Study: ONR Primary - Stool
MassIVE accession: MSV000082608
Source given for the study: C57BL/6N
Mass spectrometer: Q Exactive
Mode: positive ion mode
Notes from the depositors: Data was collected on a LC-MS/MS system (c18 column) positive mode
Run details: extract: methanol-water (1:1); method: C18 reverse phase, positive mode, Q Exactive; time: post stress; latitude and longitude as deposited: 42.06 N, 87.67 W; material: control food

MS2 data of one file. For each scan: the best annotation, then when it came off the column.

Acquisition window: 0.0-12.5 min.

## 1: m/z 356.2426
296.221 [100] C17H30NO3+ (C2H4O2 lost) / 271.205 [98] / 338.233 [81] C19H32NO4+ (H2O lost) / 253.195 [79] / 95.086 [68] C7H11+ / 130.123 [53] C7H16NO+ / 121.101 [45] C9H13+ / 184.133 [42] C10H18NO2+ / 356.242 [39] precursor / 272.209 [32]
107.085 [32] C8H11+ / 109.101 [32] C8H13+ / 93.070 [31] C7H9+ / 157.101 [29] C12H13+ / 145.101 [29] C11H13+ / 81.070 [28] C6H9+ / 119.085 [28] C9H11+ / 159.116 [27] C12H15+
Interpretation: Ion formula probably C19H34NO5+. (p = 0.70). RT 4.0 min.

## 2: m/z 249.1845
249.185 [100] precursor / 107.085 [71] C8H11+ / 95.085 [65] C7H11+ / 93.070 [63] C7H9+ / 121.101 [63] C9H13+ / 81.070 [50] C6H9+ / 79.055 [40] C6H7+ / 203.179 [38] / 109.101 [34] C8H13+ / 135.117 [34] C10H15+
133.101 [33] C10H13+ / 147.117 [30] C11H15+ / 119.086 [29] C9H11+ / 105.070 [29] C8H9+ / 67.054 [28] C5H7+ / 91.054 [24] C7H7+ / 137.096 [24] C9H13O+ / 83.086 [23] C6H11+
Interpretation: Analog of FA 18:4; mass difference -28.0313, -C2H4. Likely C16H24O2, observed as [M+H]+. Suggests C2H4 fewer (chain two carbons shorter). Treat the relationship as a lead only. RT 4.7 min.

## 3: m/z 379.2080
379.208 [100] precursor / 333.203 [19] C18H30NaO4+ (CH2O2 lost) / 319.227 [16] / 95.085 [8] C7H11+ / 81.070 [7] C6H9+ / 93.070 [7] C7H9+ / 109.101 [7] C8H13+ / 361.198 [4] C19H30NaO5+ (H2O lost) / 361.238 [4] / 67.054 [3] C5H7+
119.086 [3] C9H11+ / 121.101 [3] C9H13+ / 151.112 [3] C10H15O+ / 133.101 [3] C10H13+ / 107.085 [2] C8H11+ / 159.116 [2] C12H15+ / 99.080 [2] C6H11O+ / 102.092 [2]
Interpretation: Ion C19H32NaO6+, likely [M+Na]+ of C19H32O6; structure open. (p = 0.91). RT 5.2 min.

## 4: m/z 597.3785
109.101 [100] C8H13+ / 95.086 [97] C7H11+ / 107.086 [92] C8H11+ / 133.101 [90] C10H13+ / 201.164 [79] C15H21+ / 121.101 [78] C9H13+ / 189.164 [73] C14H21+ / 147.117 [73] C11H15+ / 135.117 [68] C10H15+ / 159.116 [64] C12H15+
81.070 [63] C6H9+ / 421.346 [62] C30H45O+ / 119.086 [60] C9H11+ / 187.148 [58] C14H19+ / 175.148 [53] C13H19+ / 215.179 [52] C16H23+ / 173.133 [51] C13H17+ / 149.133 [49] C11H17+
Interpretation: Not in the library, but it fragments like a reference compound (CC(=O)OCC1(C)C(OC(C)=O)CCC2(C)CC3CCC4C(=CC(=O)C5C(C)(C)C(OC(C)=O)CCC45C)CC3(C)CC21) offset by -2.0157 = -H2. Ion C36H53O7+, neutral C36H52O7. Suggests two fewer hydrogens (one more ring or double bond). Treat the relationship as a lead only. RT 4.8 min.

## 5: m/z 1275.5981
109.028 [100] C6H5O2+ / 169.049 [33] C8H9O4+ / 127.039 [27] C6H7O3+ / 97.028 [9] C5H5O2+ / 70.065 [8] / 141.018 [7] C6H5O4+ / 139.039 [6] C7H7O3+ / 85.028 [5] C4H5O2+ / 84.045 [5] / 331.103 [4] C14H19O9+
81.034 [4] / 211.059 [3] / 271.079 [3] / 229.071 [3] / 110.032 [2] / 95.086 [2] / 145.050 [2] / 91.039 [2]
Interpretation: Ion formula C61H95O28+; adduct and structure open. Class: Organooxygen compounds. (p = 0.97). RT 4.7 min.

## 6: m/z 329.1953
95.086 [100] C7H11+ / 125.096 [58] C8H13O+ / 97.101 [51] C7H13+ / 189.112 [50] C9H17O4+ / 123.080 [19] C8H11O+ / 141.091 [17] C8H13O2+ / 67.055 [17] C5H7+ / 55.055 [16] C4H7+ / 83.086 [16] C6H11+ / 107.086 [14] C8H11+
81.070 [12] C6H9+ / 171.102 [11] C9H15O3+ / 93.070 [7] C7H9+ / 79.054 [6] C6H7+ / 135.080 [6] C9H11O+ / 329.199 [6] precursor / 69.070 [4] C5H9+ / 69.034 [4] C4H5O+
Interpretation: Ion formula C17H29O6+; adduct and structure open. (p = 0.97). RT 4.8 min.

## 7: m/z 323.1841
277.179 [100] C17H25O3+ (CH2O2 lost) / 323.183 [42] precursor / 135.080 [41] C9H11O+ / 81.070 [29] C6H9+ / 95.085 [28] C7H11+ / 181.086 [28] C10H13O3+ / 163.039 [25] C9H7O3+ / 93.070 [24] C7H9+ / 109.065 [22] C7H9O+ / 107.086 [22] C8H11+
121.101 [21] C9H13+ / 111.080 [21] C7H11O+ / 305.172 [21] / 287.164 [16] C18H23O3+ (2 H2O lost) / 259.169 [15] C17H23O2+ (CH2O2 + H2O lost) / 109.101 [15] C8H13+ / 67.054 [15] C5H7+ / 119.085 [15] C9H11+
Interpretation: Ion formula C18H27O5+; adduct and structure open. (p = 0.98). RT 4.1 min.

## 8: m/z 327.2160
207.138 [100] / 85.065 [91] / 81.070 [83] C6H9+ / 57.070 [83] C4H9+ / 291.195 [81] / 95.085 [72] C7H11+ / 93.070 [70] C7H9+ / 109.101 [67] C8H13+ / 99.080 [63] C6H11O+ / 107.085 [60] C8H11+
67.055 [53] C5H7+ / 71.086 [51] C5H11+ / 155.107 [47] C9H15O2+ / 193.122 [47] C12H17O2+ / 83.086 [45] C6H11+ / 109.065 [45] / 95.049 [44] C6H7O+ / 121.101 [43] C9H13+
Interpretation: Level 3: related to FA 18:3;O, with +O2 (+31.9898 Da). That gives C18H30O5 ([M+H]+). The scaffold is a hypothesis. RT 4.7 min.

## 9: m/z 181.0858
181.086 [100] precursor / 151.075 [96] C9H11O2+ (CH2O lost) / 136.052 [20] C8H8O2+• / 121.101 [19] / 93.070 [14] C7H9+ (C3H4O3 lost) / 56.965 [14] / 116.972 [14] / 163.112 [10] / 135.117 [9] / 81.070 [9] C6H9+
107.085 [9] C8H11+ (C2H2O3 lost) / 79.054 [9] C6H7+ / 153.091 [8] C9H13O2+ (CO lost) / 121.064 [8] C8H9O+ (C2H4O2 lost) / 91.054 [8] C7H7+ (C3H6O3 lost) / 67.055 [7] C5H7+ / 83.049 [6] C5H7O+ (C5H6O2 lost) / 145.101 [5]
Interpretation: Ion formula C10H13O3+; adduct and structure open. (p = 1.00). RT 5.0 min.

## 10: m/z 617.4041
177.054 [100] C10H9O3+ / 95.085 [58] C7H11+ / 109.101 [56] C8H13+ / 203.179 [49] C15H23+ / 135.117 [36] C10H15+ / 121.101 [33] C9H13+ / 107.086 [32] C8H11+ / 189.164 [32] C14H21+ / 133.101 [31] C10H13+ / 81.070 [30] C6H9+
147.117 [27] C11H15+ / 161.132 [25] C12H17+ / 177.164 [24] C13H21+ / 149.133 [22] C11H17+ / 159.117 [21] C12H15+ / 119.086 [21] C9H11+ / 175.148 [21] C13H19+ / 123.117 [21] C9H15+
Interpretation: Ion formula C36H57O8+; adduct and structure open. (p = 1.00). RT 4.9 min.
Ranked candidates for C36H58O9 [M+H-H2O]+: soyasapogenol B 3-O-beta-glucuronide, CC1(C)CC(O)C2(C)CCC3(C)C(=CCC4C5(C)CCC(OC6OC(C(=O)O)C(O)C(O)C6O)C(C)(CO)C5CCC43C)C2C1: 21% | something else: 79%

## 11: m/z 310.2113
110.071 [100] C5H8N3+ / 156.077 [75] C6H10N3O2+ / 310.211 [19] precursor / 264.207 [7] C15H26N3O+ (CH2O2 lost) / 95.060 [4] C5H7N2+ / 95.085 [4] C7H11+ / 292.200 [3] / 81.070 [3] C6H9+ / 291.194 [3] / 93.070 [2]
119.085 [2] / 107.085 [2] / 157.081 [2] / 67.054 [2] / 111.074 [2] / 71.086 [2] C5H11+ / 121.101 [2] / 273.184 [2]
Interpretation: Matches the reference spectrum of C10:0 N-Acyl Histidine. Formula C16H27N3O3, ion [M+H]+, structure CCCCCCCCCC(=O)NC(Cc1c[nH]cn1)C(=O)O. The spectrum does not separate it from His-C10:0 (CCCCCCCCCC(=O)NC(Cc1ncc[nH]1)C(=O)O). RT 4.0 min.

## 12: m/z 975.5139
141.018 [100] C6H5O4+ / 85.028 [67] C4H5O2+ / 439.356 [50] C30H47O2+ / 145.049 [49] C6H9O4+ / 163.060 [45] C6H11O5+ / 457.367 [43] C30H49O3+ / 95.085 [42] C7H11+ / 109.101 [39] C8H13+ / 91.039 [37] C3H7O3+ / 421.346 [35] C30H45O+
127.039 [35] C6H7O3+ / 149.132 [33] C11H17+ / 97.028 [33] C5H5O2+ / 135.117 [30] C10H15+ / 203.179 [29] C15H23+ / 201.163 [28] C15H21+ / 189.164 [28] C14H21+ / 107.085 [24] C8H11+
Interpretation: Ion formula C48H79O20+; adduct and structure open. (p = 1.00). RT 4.6 min.

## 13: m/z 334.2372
334.237 [100] precursor / 162.055 [83] C9H8NO2+ / 167.070 [22] C9H11O3+ / 123.044 [12] C7H7O2+ / 181.085 [8] C10H13O3+ / 207.101 [8] C12H15O3+ / 190.050 [8] / 271.085 [5] / 149.060 [5] C9H9O2+ / 109.028 [5] C6H5O2+
176.083 [4] / 272.200 [4] C18H26NO+ (C2H6O2 lost) / 69.034 [4] C4H5O+ / 135.080 [4] C9H11O+ / 163.059 [2] / 190.122 [2] / 187.039 [2] / 95.085 [2]
Interpretation: Ion formula probably C20H32NO3+. (p = 0.82). RT 4.0 min.

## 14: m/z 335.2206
317.210 [100] C20H29O3+ (H2O lost) / 335.221 [77] precursor / 146.060 [29] / 299.199 [25] C20H27O2+ (2 H2O lost) / 109.101 [23] C8H13+ / 107.085 [23] C8H11+ / 121.101 [22] C9H13+ / 95.085 [22] C7H11+ / 133.101 [22] C10H13+ / 67.054 [20] C5H7+
93.070 [20] C7H9+ / 291.195 [18] / 171.117 [18] C13H15+ / 119.085 [18] C9H11+ / 81.070 [18] C6H9+ / 145.101 [16] C11H13+ / 95.049 [11] C6H7O+ / 173.133 [10] C13H17+
Interpretation: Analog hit: FA 18:2;O3 | [M+H-2H2O]+ | delta +42.0106 | +C2H2O. That gives C20H31O4+. The scaffold is a hypothesis. RT 4.6 min.

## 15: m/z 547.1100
299.054 [100] C16H11O6+ / 147.044 [49] C9H7O2+ / 127.039 [16] C6H7O3+ / 85.028 [16] C4H5O2+ / 383.149 [14] / 184.073 [10] C9H12O4+• / 119.049 [8] C8H7O+ / 300.057 [8] / 69.034 [8] C4H5O+ / 104.107 [7]
109.028 [7] C6H5O2+ / 97.028 [7] C5H5O2+ / 107.049 [4] / 86.096 [4] / 87.008 [3] / 159.029 [3] / 167.070 [3] / 231.101 [2]
Interpretation: Ion C25H23O14+, likely [M+H]+ of C25H22O14; structure open. (p = 0.94). RT 4.1 min.
Ranked candidates for C25H22O14 [M+H]+: O=C(O)CC(=O)OCC1OC(Oc2ccc(-c3coc4cc5c(c(O)c4c3=O)OCO5)cc2)C(O)C(O)C1O: 45% | something else: 55%

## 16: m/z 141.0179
95.013 [100] C5H3O2+ (CH2O2 lost) / 141.018 [41] precursor / 74.097 [20] / 81.070 [17] / 113.023 [17] C5H5O3+ (CO lost) / 85.029 [13] C4H5O2+ (C2O2 lost) / 95.086 [13] / 123.008 [10] / 116.973 [9] / 67.054 [8]
99.008 [7] C4H3O3+ (C2H2O lost) / 97.028 [6] C5H5O2+ (CO2 lost) / 97.065 [6] / 125.023 [6] / 71.049 [6] / 68.997 [6] C3HO2+ (C3H4O2 lost) / 56.965 [5] / 98.032 [5]
Interpretation: Ion formula C6H5O4+; adduct and structure open. Possibly formed in the source. (p = 1.00). RT 4.6 min.

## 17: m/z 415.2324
58.066 [100] C3H8N+ / 312.170 [36] C18H22N3O2+ / 171.149 [22] C9H19N2O+ / 132.081 [15] C9H10N+ / 256.180 [14] C16H22N3+ / 86.060 [14] / 330.182 [12] / 189.101 [12] C11H13N2O+ / 199.144 [11] C10H19N2O2+ / 227.127 [11]
238.155 [11] C12H20N3O2+ / 302.149 [10] / 226.180 [10] / 86.097 [9] C5H12N+ / 217.098 [9] C12H13N2O2+ / 70.066 [8] / 244.191 [8] / 358.213 [8] C20H28N3O3+ (C2H3NO lost)
Interpretation: [M+H]+ of C22H30N4O4. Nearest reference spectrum Tentoxin, C1(CC(C)C)NC(=O)C(C)N(C)C(=O)CNC(=O)C(=Cc2ccccc2)N(C)C1=O; the fit is partial, so an isomer is as likely. RT 4.4 min.

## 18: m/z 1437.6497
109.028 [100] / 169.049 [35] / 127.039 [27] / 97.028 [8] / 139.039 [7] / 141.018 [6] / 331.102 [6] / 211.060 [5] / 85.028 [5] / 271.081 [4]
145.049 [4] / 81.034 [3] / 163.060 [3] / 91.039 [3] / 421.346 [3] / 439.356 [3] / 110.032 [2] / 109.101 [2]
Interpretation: The ion is best explained as . RT 4.6 min.

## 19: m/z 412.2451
184.073 [100] C5H15NO4P+ / 86.096 [11] C5H12N+ / 126.091 [8] C7H12NO+ / 125.000 [6] C2H6O4P+ / 298.200 [4] / 84.081 [3] / 60.081 [3] / 185.077 [2] / 229.179 [2] / 210.185 [2]
104.107 [2] / 112.112 [2] / 293.210 [1] / 394.294 [1] / 412.244 [1] precursor / 81.070 [1] / 95.086 [1]
Interpretation: Ion formula C18H39NO7P+; adduct and structure open. Class: Glycerophospholipids. (p = 1.00). RT 4.3 min.

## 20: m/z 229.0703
127.039 [100] C6H7O3+ / 81.034 [81] C5H5O+ / 109.028 [47] C6H5O2+ / 109.101 [26] / 67.054 [14] C5H7+ / 99.044 [13] C5H7O2+ / 229.072 [11] precursor / 70.065 [7] / 71.050 [5] C4H7O+ / 97.029 [5] C5H5O2+
135.044 [5] C8H7O2+ (C2H6O4 lost) / 69.034 [4] C4H5O+ / 131.086 [4] / 81.070 [4] C6H9+ / 147.117 [4] / 95.086 [4] / 173.132 [4] / 53.039 [4]
Interpretation: Ion formula C10H13O6+; adduct and structure open. (p = 0.99). RT 4.4 min.

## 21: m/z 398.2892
398.290 [100] precursor / 112.076 [49] C6H10NO+ / 284.185 [36] C15H26NO4+ / 70.065 [35] C4H8N+ / 196.169 [33] C12H22NO+ / 98.096 [26] C6H12N+ / 184.073 [9] C9H12O4+• / 104.107 [9] C5H14NO+ / 173.117 [6] C9H17O3+ / 114.091 [6] C6H12NO+
157.122 [5] C9H17O2+ / 109.101 [5] C8H13+ / 71.086 [5] C5H11+ / 99.080 [5] C6H11O+ / 97.101 [4] C7H13+ / 380.282 [4] / 95.085 [4] C7H11+ / 69.070 [4] C5H9+
Interpretation: Ion formula probably C22H40NO5+. (p = 0.81). RT 4.1 min.

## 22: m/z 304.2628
304.263 [100] precursor / 95.085 [14] C7H11+ / 81.070 [13] C6H9+ / 67.055 [11] C5H7+ / 93.070 [8] C7H9+ / 98.060 [8] C5H8NO+ / 109.101 [7] C8H13+ / 121.101 [6] C9H13+ / 79.054 [5] C6H7+ / 107.085 [5] C8H11+
135.117 [4] C10H15+ / 69.070 [4] C5H9+ / 119.085 [4] C9H11+ / 105.070 [3] C8H9+ / 287.164 [3] / 91.054 [3] C7H7+ / 133.101 [3] C10H13+ / 231.138 [3]
Interpretation: Ion formula probably C20H34NO+. (p = 0.78). RT 4.8 min.

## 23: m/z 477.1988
477.199 [100] precursor / 301.070 [27] C16H13O6+ / 181.049 [6] C9H9O4+ / 184.073 [5] C10H11NNaO+ / 105.033 [5] C7H5O+ / 104.107 [2] C5H14NO+ / 70.065 [2] C4H8N+ / 86.096 [2] C5H12N+ / 271.059 [1] C15H11O5+ / 81.070 [1] C6H9+
353.112 [1] / 151.040 [1] / 302.075 [1] / 237.946 [1] / 169.050 [1] / 282.346 [1] / 254.958 [1] / 85.029 [1]
Interpretation: Ion C25H30N2NaO6+, likely [M+Na]+ of C25H30N2O6; structure open. This ion alone may not settle the call. (p = 0.93). RT 4.0 min.

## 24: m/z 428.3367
86.096 [100] C5H12N+ / 132.102 [74] C6H14NO2+ / 130.086 [28] / 286.201 [19] / 272.185 [15] / 84.081 [13] / 95.085 [13] C7H11+ / 109.101 [11] C8H13+ / 279.231 [10] C18H31O2+ / 240.195 [10]
81.070 [10] C6H9+ / 67.055 [9] / 147.117 [9] / 133.101 [8] C10H13+ / 93.070 [5] C7H9+ / 69.070 [5] / 226.180 [5] / 71.086 [4]
Interpretation: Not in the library, but it fragments like FA 18:1 amide of leucine offset by +31.9898 = +O2. Formula C24H45NO5, [M+H]+. The link is tentative. RT 5.2 min.

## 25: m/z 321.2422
81.070 [100] C6H9+ / 109.101 [87] C8H13+ / 93.070 [84] C7H9+ / 95.085 [82] C7H11+ / 137.096 [79] C9H13O+ / 303.196 [79] / 107.086 [69] C8H11+ / 303.232 [64] C20H31O2+ (H2O lost) / 135.081 [63] C9H11O+ / 121.101 [63] C9H13+
125.060 [59] C7H9O2+ / 321.244 [58] precursor / 289.181 [55] / 69.070 [54] C5H9+ / 153.091 [51] C9H13O2+ / 109.065 [48] C7H9O+ / 123.117 [47] C9H15+ / 67.055 [47] C5H7+
Interpretation: Ion formula C20H33O3+; adduct and structure open. (p = 1.00). RT 4.7 min.
